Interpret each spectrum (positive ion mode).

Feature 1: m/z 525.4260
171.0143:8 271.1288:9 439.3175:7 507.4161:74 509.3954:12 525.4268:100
Formula C30H56N2O5 ([M+H]+), rings plus double bonds: 4. No structure assigned. Retention 748 s.
Assigned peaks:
  m/z 271.1288 C12H19N2O5+
  m/z 439.3175 C24H43N2O5+ (C6H14 lost)
  m/z 507.4161 C30H55N2O4+ (H2O lost)
  m/z 509.3954 C29H53N2O5+ (CH4 lost)
  m/z 525.4268 precursor

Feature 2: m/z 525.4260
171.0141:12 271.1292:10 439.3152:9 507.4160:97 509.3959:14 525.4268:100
C30H57N2O5+ fits the precursor and fragments; [M+H]+ of C30H56N2O5. Structure not assigned. Retention 755 s.
Assigned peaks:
  m/z 271.1292 C12H19N2O5+
  m/z 439.3152 C24H43N2O5+ (C6H14 lost)
  m/z 507.4160 C30H55N2O4+ (H2O lost)
  m/z 509.3959 C29H53N2O5+ (CH4 lost)
  m/z 525.4268 precursor

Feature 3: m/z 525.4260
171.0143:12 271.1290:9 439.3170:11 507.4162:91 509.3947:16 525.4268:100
Best formula C30H56N2O5 as [M+H]+; not identified further. Retention 768 s.
Assigned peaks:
  m/z 271.1290 C12H19N2O5+
  m/z 439.3170 C24H43N2O5+ (C6H14 lost)
  m/z 507.4162 C30H55N2O4+ (H2O lost)
  m/z 509.3947 C29H53N2O5+ (CH4 lost)
  m/z 525.4268 precursor

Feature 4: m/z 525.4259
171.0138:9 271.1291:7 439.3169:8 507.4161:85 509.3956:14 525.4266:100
Formula C30H56N2O5 ([M+H]+), rings plus double bonds: 4. No structure assigned. Retention 773 s.
Assigned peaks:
  m/z 271.1291 C12H19N2O5+
  m/z 439.3169 C24H43N2O5+ (C6H14 lost)
  m/z 507.4161 C30H55N2O4+ (H2O lost)
  m/z 509.3956 C29H53N2O5+ (CH4 lost)
  m/z 525.4266 precursor

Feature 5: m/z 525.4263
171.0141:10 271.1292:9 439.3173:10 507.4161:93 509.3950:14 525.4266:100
Ion C30H57N2O5+; neutral C30H56N2O5, RDBE 4; structure open. Retention 778 s.
Assigned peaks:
  m/z 271.1292 C12H19N2O5+
  m/z 439.3173 C24H43N2O5+ (C6H14 lost)
  m/z 507.4161 C30H55N2O4+ (H2O lost)
  m/z 509.3950 C29H53N2O5+ (CH4 lost)
  m/z 525.4266 precursor

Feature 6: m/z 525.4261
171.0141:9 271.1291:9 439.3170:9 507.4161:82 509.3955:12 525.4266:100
Formula only (level 4): C30H56N2O5, [M+H]+. Retention 784 s.
Assigned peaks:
  m/z 271.1291 C12H19N2O5+
  m/z 439.3170 C24H43N2O5+ (C6H14 lost)
  m/z 507.4161 C30H55N2O4+ (H2O lost)
  m/z 509.3955 C29H53N2O5+ (CH4 lost)
  m/z 525.4266 precursor

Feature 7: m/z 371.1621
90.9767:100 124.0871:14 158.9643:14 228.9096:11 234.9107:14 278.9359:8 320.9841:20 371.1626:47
Not annotated. Retention 785 s.

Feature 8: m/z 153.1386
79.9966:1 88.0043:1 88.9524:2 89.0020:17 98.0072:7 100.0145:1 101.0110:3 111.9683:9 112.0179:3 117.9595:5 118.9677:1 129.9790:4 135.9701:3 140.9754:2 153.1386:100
No confident match or formula. Retention 786 s.

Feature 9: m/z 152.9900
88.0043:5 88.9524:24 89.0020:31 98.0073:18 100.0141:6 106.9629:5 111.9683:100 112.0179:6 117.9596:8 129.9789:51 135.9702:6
No confident match or formula. Retention 791 s.

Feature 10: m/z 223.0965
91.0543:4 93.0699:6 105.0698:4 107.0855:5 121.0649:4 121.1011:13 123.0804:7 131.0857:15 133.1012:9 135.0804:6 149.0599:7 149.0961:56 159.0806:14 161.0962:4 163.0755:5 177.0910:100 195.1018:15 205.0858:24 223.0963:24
C12H15O4+; most likely C12H14O4 as [M+H]+. No structure assigned. Retention 822 s.
Assigned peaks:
  m/z 91.0543 C7H7+
  m/z 93.0699 C7H9+
  m/z 105.0698 C8H9+
  m/z 107.0855 C8H11+
  m/z 121.0649 C8H9O+
  m/z 121.1011 C9H13+
  m/z 123.0804 C8H11O+
  m/z 131.0857 C10H11+ (C2H4O4 lost)
  m/z 133.1012 C10H13+ (C2H2O4 lost)
  m/z 135.0804 C9H11O+ (C3H4O3 lost)
  m/z 149.0599 C9H9O2+ (C3H6O2 lost)
  m/z 149.0961 C10H13O+ (C2H2O3 lost)
  m/z 159.0806 C11H11O+ (CH2O2 + H2O lost)
  m/z 161.0962 C11H13O+ (CH2O3 lost)
  m/z 163.0755 C10H11O2+ (C2H4O2 lost)
  m/z 177.0910 C11H13O2+ (CH2O2 lost)
  m/z 195.1018 C11H15O3+ (CO lost)
  m/z 205.0858 C12H13O3+ (H2O lost)
  m/z 223.0963 precursor

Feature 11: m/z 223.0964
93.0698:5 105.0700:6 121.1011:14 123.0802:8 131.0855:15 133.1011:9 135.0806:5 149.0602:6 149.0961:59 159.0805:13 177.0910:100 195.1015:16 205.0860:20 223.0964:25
C12H15O4+; most likely C12H14O4 as [M+H]+. No structure assigned. Retention 828 s.
Assigned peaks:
  m/z 93.0698 C7H9+
  m/z 105.0700 C8H9+
  m/z 121.1011 C9H13+
  m/z 123.0802 C8H11O+
  m/z 131.0855 C10H11+ (C2H4O4 lost)
  m/z 133.1011 C10H13+ (C2H2O4 lost)
  m/z 135.0806 C9H11O+ (C3H4O3 lost)
  m/z 149.0602 C9H9O2+ (C3H6O2 lost)
  m/z 149.0961 C10H13O+ (C2H2O3 lost)
  m/z 159.0805 C11H11O+ (CH2O2 + H2O lost)
  m/z 177.0910 C11H13O2+ (CH2O2 lost)
  m/z 195.1015 C11H15O3+ (CO lost)
  m/z 205.0860 C12H13O3+ (H2O lost)
  m/z 223.0964 precursor

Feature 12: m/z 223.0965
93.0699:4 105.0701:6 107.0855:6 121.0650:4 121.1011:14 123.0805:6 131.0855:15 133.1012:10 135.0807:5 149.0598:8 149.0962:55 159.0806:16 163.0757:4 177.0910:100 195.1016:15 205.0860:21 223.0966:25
C12H15O4+; most likely C12H14O4 as [M+H]+. No structure assigned. Retention 833 s.
Assigned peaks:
  m/z 93.0699 C7H9+
  m/z 105.0701 C8H9+
  m/z 107.0855 C8H11+
  m/z 121.0650 C8H9O+
  m/z 121.1011 C9H13+
  m/z 123.0805 C8H11O+
  m/z 131.0855 C10H11+ (C2H4O4 lost)
  m/z 133.1012 C10H13+ (C2H2O4 lost)
  m/z 135.0807 C9H11O+ (C3H4O3 lost)
  m/z 149.0598 C9H9O2+ (C3H6O2 lost)
  m/z 149.0962 C10H13O+ (C2H2O3 lost)
  m/z 159.0806 C11H11O+ (CH2O2 + H2O lost)
  m/z 163.0757 C10H11O2+ (C2H4O2 lost)
  m/z 177.0910 C11H13O2+ (CH2O2 lost)
  m/z 195.1016 C11H15O3+ (CO lost)
  m/z 205.0860 C12H13O3+ (H2O lost)
  m/z 223.0966 precursor

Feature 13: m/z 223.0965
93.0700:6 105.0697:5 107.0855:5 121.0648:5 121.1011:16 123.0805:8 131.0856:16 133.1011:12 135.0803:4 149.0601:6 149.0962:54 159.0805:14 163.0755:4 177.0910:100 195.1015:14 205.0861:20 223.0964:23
C12H15O4+; most likely C12H14O4 as [M+H]+. No structure assigned. Retention 838 s.
Assigned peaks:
  m/z 93.0700 C7H9+
  m/z 105.0697 C8H9+
  m/z 107.0855 C8H11+
  m/z 121.0648 C8H9O+
  m/z 121.1011 C9H13+
  m/z 123.0805 C8H11O+
  m/z 131.0856 C10H11+ (C2H4O4 lost)
  m/z 133.1011 C10H13+ (C2H2O4 lost)
  m/z 135.0803 C9H11O+ (C3H4O3 lost)
  m/z 149.0601 C9H9O2+ (C3H6O2 lost)
  m/z 149.0962 C10H13O+ (C2H2O3 lost)
  m/z 159.0805 C11H11O+ (CH2O2 + H2O lost)
  m/z 163.0755 C10H11O2+ (C2H4O2 lost)
  m/z 177.0910 C11H13O2+ (CH2O2 lost)
  m/z 195.1015 C11H15O3+ (CO lost)
  m/z 205.0861 C12H13O3+ (H2O lost)
  m/z 223.0964 precursor

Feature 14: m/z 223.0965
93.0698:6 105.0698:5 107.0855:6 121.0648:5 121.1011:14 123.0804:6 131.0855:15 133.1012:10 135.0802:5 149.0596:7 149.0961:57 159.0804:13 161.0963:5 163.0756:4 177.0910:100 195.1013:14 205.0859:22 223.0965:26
C12H15O4+; most likely C12H14O4 as [M+H]+. No structure assigned. Retention 844 s.
Assigned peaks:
  m/z 93.0698 C7H9+
  m/z 105.0698 C8H9+
  m/z 107.0855 C8H11+
  m/z 121.0648 C8H9O+
  m/z 121.1011 C9H13+
  m/z 123.0804 C8H11O+
  m/z 131.0855 C10H11+ (C2H4O4 lost)
  m/z 133.1012 C10H13+ (C2H2O4 lost)
  m/z 135.0802 C9H11O+ (C3H4O3 lost)
  m/z 149.0596 C9H9O2+ (C3H6O2 lost)
  m/z 149.0961 C10H13O+ (C2H2O3 lost)
  m/z 159.0804 C11H11O+ (CH2O2 + H2O lost)
  m/z 161.0963 C11H13O+ (CH2O3 lost)
  m/z 163.0756 C10H11O2+ (C2H4O2 lost)
  m/z 177.0910 C11H13O2+ (CH2O2 lost)
  m/z 195.1013 C11H15O3+ (CO lost)
  m/z 205.0859 C12H13O3+ (H2O lost)
  m/z 223.0965 precursor

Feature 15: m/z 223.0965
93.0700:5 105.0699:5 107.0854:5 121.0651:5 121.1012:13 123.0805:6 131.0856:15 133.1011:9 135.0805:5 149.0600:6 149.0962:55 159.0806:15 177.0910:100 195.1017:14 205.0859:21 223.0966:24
C12H15O4+; most likely C12H14O4 as [M+H]+. No structure assigned. Retention 849 s.
Assigned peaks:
  m/z 93.0700 C7H9+
  m/z 105.0699 C8H9+
  m/z 107.0854 C8H11+
  m/z 121.0651 C8H9O+
  m/z 121.1012 C9H13+
  m/z 123.0805 C8H11O+
  m/z 131.0856 C10H11+ (C2H4O4 lost)
  m/z 133.1011 C10H13+ (C2H2O4 lost)
  m/z 135.0805 C9H11O+ (C3H4O3 lost)
  m/z 149.0600 C9H9O2+ (C3H6O2 lost)
  m/z 149.0962 C10H13O+ (C2H2O3 lost)
  m/z 159.0806 C11H11O+ (CH2O2 + H2O lost)
  m/z 177.0910 C11H13O2+ (CH2O2 lost)
  m/z 195.1017 C11H15O3+ (CO lost)
  m/z 205.0859 C12H13O3+ (H2O lost)
  m/z 223.0966 precursor

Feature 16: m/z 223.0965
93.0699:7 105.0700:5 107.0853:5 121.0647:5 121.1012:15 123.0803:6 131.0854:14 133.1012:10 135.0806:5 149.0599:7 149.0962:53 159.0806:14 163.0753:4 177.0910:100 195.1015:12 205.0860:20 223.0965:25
C12H15O4+; most likely C12H14O4 as [M+H]+. No structure assigned. Retention 854 s.
Assigned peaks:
  m/z 93.0699 C7H9+
  m/z 105.0700 C8H9+
  m/z 107.0853 C8H11+
  m/z 121.0647 C8H9O+
  m/z 121.1012 C9H13+
  m/z 123.0803 C8H11O+
  m/z 131.0854 C10H11+ (C2H4O4 lost)
  m/z 133.1012 C10H13+ (C2H2O4 lost)
  m/z 135.0806 C9H11O+ (C3H4O3 lost)
  m/z 149.0599 C9H9O2+ (C3H6O2 lost)
  m/z 149.0962 C10H13O+ (C2H2O3 lost)
  m/z 159.0806 C11H11O+ (CH2O2 + H2O lost)
  m/z 163.0753 C10H11O2+ (C2H4O2 lost)
  m/z 177.0910 C11H13O2+ (CH2O2 lost)
  m/z 195.1015 C11H15O3+ (CO lost)
  m/z 205.0860 C12H13O3+ (H2O lost)
  m/z 223.0965 precursor

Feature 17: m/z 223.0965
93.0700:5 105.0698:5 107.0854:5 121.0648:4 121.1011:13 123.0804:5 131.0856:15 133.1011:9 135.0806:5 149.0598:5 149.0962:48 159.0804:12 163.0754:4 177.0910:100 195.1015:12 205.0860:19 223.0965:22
C12H15O4+; most likely C12H14O4 as [M+H]+. No structure assigned. Retention 859 s.
Assigned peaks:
  m/z 93.0700 C7H9+
  m/z 105.0698 C8H9+
  m/z 107.0854 C8H11+
  m/z 121.0648 C8H9O+
  m/z 121.1011 C9H13+
  m/z 123.0804 C8H11O+
  m/z 131.0856 C10H11+ (C2H4O4 lost)
  m/z 133.1011 C10H13+ (C2H2O4 lost)
  m/z 135.0806 C9H11O+ (C3H4O3 lost)
  m/z 149.0598 C9H9O2+ (C3H6O2 lost)
  m/z 149.0962 C10H13O+ (C2H2O3 lost)
  m/z 159.0804 C11H11O+ (CH2O2 + H2O lost)
  m/z 163.0754 C10H11O2+ (C2H4O2 lost)
  m/z 177.0910 C11H13O2+ (CH2O2 lost)
  m/z 195.1015 C11H15O3+ (CO lost)
  m/z 205.0860 C12H13O3+ (H2O lost)
  m/z 223.0965 precursor

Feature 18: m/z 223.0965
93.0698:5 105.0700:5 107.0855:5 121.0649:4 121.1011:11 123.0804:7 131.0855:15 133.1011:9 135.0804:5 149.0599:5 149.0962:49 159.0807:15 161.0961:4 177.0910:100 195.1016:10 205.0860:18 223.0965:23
C12H15O4+; most likely C12H14O4 as [M+H]+. No structure assigned. Retention 865 s.
Assigned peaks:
  m/z 93.0698 C7H9+
  m/z 105.0700 C8H9+
  m/z 107.0855 C8H11+
  m/z 121.0649 C8H9O+
  m/z 121.1011 C9H13+
  m/z 123.0804 C8H11O+
  m/z 131.0855 C10H11+ (C2H4O4 lost)
  m/z 133.1011 C10H13+ (C2H2O4 lost)
  m/z 135.0804 C9H11O+ (C3H4O3 lost)
  m/z 149.0599 C9H9O2+ (C3H6O2 lost)
  m/z 149.0962 C10H13O+ (C2H2O3 lost)
  m/z 159.0807 C11H11O+ (CH2O2 + H2O lost)
  m/z 161.0961 C11H13O+ (CH2O3 lost)
  m/z 177.0910 C11H13O2+ (CH2O2 lost)
  m/z 195.1016 C11H15O3+ (CO lost)
  m/z 205.0860 C12H13O3+ (H2O lost)
  m/z 223.0965 precursor

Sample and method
Source given for the study: environmental samples
Mass spectrometer: Q Exactive
Preparation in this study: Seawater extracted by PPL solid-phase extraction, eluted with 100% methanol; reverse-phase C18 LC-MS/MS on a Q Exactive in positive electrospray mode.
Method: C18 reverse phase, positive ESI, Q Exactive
Material: seawater dissolved organic matter
Extract: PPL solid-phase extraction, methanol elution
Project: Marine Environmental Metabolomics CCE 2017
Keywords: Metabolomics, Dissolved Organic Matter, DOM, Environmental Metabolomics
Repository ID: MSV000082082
